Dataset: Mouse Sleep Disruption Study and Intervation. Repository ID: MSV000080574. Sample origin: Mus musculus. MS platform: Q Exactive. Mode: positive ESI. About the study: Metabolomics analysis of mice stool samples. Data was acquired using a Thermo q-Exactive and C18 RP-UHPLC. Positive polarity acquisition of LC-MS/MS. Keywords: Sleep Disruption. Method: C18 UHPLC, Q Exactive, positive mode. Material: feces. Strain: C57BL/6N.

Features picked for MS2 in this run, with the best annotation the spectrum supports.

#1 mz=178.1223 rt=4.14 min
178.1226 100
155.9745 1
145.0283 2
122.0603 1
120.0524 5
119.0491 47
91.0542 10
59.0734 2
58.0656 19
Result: The ion is C11H16NO+. Class: Benzene and substituted derivatives. Estimated probability 1.00.
Structure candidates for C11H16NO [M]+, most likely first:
(3-formylphenyl)methyl-trimethylazanium, C[N+](C)(C)Cc1cccc(C=O)c1, p=34%
(2-formylphenyl)methyl-trimethylazanium, C[N+](C)(C)Cc1ccccc1C=O, p=27%
trimethyl(phenacyl)azanium, C[N+](C)(C)CC(=O)c1ccccc1, p=16%
(4-formylphenyl)methyl-trimethylazanium, C[N+](C)(C)Cc1ccc(C=O)cc1, p=4%
something else, p=19%

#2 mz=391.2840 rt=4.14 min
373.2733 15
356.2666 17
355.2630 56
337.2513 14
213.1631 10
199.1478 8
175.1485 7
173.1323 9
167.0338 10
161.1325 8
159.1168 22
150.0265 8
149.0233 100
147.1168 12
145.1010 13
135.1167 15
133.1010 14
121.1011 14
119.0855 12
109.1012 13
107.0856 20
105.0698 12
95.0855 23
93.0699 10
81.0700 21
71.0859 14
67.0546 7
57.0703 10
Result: The ion is C24H39O4+. Class: Steroids and steroid derivatives. Estimated probability 0.99.

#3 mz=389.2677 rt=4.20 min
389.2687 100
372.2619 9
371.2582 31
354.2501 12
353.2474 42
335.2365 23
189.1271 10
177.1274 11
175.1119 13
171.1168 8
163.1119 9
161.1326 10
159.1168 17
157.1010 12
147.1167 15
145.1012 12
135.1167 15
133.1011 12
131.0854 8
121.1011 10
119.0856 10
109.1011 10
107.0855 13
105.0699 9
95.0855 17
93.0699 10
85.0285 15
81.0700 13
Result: Fragment formulas: 371.2582 C24H35O3+, 353.2474 C24H33O2+, 335.2365 C24H31O+. The ion is C24H37O4+. Estimated probability 1.00.

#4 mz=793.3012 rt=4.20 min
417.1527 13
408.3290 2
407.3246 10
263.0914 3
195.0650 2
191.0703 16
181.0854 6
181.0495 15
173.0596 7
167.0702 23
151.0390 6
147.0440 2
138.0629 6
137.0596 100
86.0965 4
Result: Unassigned.

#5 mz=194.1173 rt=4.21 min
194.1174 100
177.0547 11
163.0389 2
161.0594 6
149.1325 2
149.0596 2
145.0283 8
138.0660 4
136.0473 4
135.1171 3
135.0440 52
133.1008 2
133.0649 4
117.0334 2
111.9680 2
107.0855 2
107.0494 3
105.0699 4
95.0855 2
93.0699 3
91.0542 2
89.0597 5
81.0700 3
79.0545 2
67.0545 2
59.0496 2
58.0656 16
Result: Fragments: 135.0440 C8H7O2+, 133.0649 C9H9O+, 58.0656 C3H8N+. The ion is C11H16NO2+. Estimated probability 1.00.
Structure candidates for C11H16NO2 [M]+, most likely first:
(4-carboxyphenyl)methyl-trimethylazanium, C[N+](C)(C)Cc1ccc(C(=O)O)cc1, p=15%
something else, p=85%

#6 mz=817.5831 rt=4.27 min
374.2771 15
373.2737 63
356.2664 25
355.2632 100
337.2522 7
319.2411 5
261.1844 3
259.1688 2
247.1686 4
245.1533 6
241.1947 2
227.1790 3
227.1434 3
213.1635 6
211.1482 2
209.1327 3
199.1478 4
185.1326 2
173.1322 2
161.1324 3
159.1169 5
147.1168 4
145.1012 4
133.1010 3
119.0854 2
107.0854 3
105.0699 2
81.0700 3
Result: The ion is C48H81O10+. Class: Steroids and steroid derivatives. Estimated probability 1.00.
Structure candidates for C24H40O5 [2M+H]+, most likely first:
cholic acid, CC(CCC(=O)O)C1CCC2C3C(O)CC4CC(O)CCC4(C)C3CC(O)C12C, p=30%
something else, p=70%

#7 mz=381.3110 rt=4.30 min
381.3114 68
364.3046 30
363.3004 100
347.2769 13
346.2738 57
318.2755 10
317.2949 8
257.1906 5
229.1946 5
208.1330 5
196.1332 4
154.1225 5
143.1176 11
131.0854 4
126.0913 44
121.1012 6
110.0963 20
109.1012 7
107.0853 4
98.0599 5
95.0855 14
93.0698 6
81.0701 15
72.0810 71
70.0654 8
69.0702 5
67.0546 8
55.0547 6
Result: The ion is C22H41N2O3+. Estimated probability 0.99.

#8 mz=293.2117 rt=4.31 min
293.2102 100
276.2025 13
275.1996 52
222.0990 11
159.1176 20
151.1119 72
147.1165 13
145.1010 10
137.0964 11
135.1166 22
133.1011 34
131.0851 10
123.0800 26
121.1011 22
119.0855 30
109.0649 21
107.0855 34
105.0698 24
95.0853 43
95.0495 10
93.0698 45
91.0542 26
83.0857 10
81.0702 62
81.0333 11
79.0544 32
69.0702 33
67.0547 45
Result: Main product ions: 275.1996 C18H27O2+, 151.1119 C10H15O+, 93.0698 C7H9+, 81.0702 C6H9+. The ion is C18H29O3+. Class: Fatty Acyls. Estimated probability 1.00.

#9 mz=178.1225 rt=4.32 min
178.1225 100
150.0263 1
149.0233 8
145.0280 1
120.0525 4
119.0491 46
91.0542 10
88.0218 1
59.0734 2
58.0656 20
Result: Main product ions: 119.0491 C8H7O+, 58.0656 C3H8N+. The ion is C11H16NO+. Estimated probability 1.00.
Structure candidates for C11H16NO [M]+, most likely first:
(3-formylphenyl)methyl-trimethylazanium, C[N+](C)(C)Cc1cccc(C=O)c1, p=34%
(2-formylphenyl)methyl-trimethylazanium, C[N+](C)(C)Cc1ccccc1C=O, p=27%
trimethyl(phenacyl)azanium, C[N+](C)(C)CC(=O)c1ccccc1, p=16%
(4-formylphenyl)methyl-trimethylazanium, C[N+](C)(C)Cc1ccc(C=O)cc1, p=4%
something else, p=19%

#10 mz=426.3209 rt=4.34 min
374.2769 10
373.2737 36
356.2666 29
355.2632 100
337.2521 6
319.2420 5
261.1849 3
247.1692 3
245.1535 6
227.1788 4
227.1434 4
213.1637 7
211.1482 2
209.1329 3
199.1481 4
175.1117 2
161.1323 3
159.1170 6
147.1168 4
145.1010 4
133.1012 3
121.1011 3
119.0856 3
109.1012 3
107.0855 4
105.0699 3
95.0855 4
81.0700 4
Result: Peaks explained: 373.2737 C24H37O3+, 355.2632 C24H35O2+, 213.1637 C16H21+. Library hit: cholic acid; C24H40O5; [M+NH4]+; OC1CC2CC(O)CCC2(C)C2CC(O)C3(C)C(C(C)CCC(=O)O)CCC3C12. Regioisomers cannot be ruled out by MS2. (Lipids and lipid-like molecules / Steroids and steroid derivatives)

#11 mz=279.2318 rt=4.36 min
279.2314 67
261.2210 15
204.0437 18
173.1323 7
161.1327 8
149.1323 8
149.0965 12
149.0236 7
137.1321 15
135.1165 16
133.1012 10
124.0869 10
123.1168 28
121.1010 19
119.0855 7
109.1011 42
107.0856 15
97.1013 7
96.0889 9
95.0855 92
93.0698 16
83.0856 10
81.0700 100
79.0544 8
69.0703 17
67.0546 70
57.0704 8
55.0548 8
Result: The ion is C18H31O2+. Estimated probability 1.00.

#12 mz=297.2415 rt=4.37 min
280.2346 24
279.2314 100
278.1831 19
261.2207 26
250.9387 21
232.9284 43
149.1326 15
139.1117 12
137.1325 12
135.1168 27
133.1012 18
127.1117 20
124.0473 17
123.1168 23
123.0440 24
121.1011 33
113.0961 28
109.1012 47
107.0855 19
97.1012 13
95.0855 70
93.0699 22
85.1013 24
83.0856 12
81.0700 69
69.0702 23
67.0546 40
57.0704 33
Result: Fragments: 279.2314 C18H31O2+, 95.0855 C7H11+. The ion is C18H33O3+. Estimated probability 1.00.
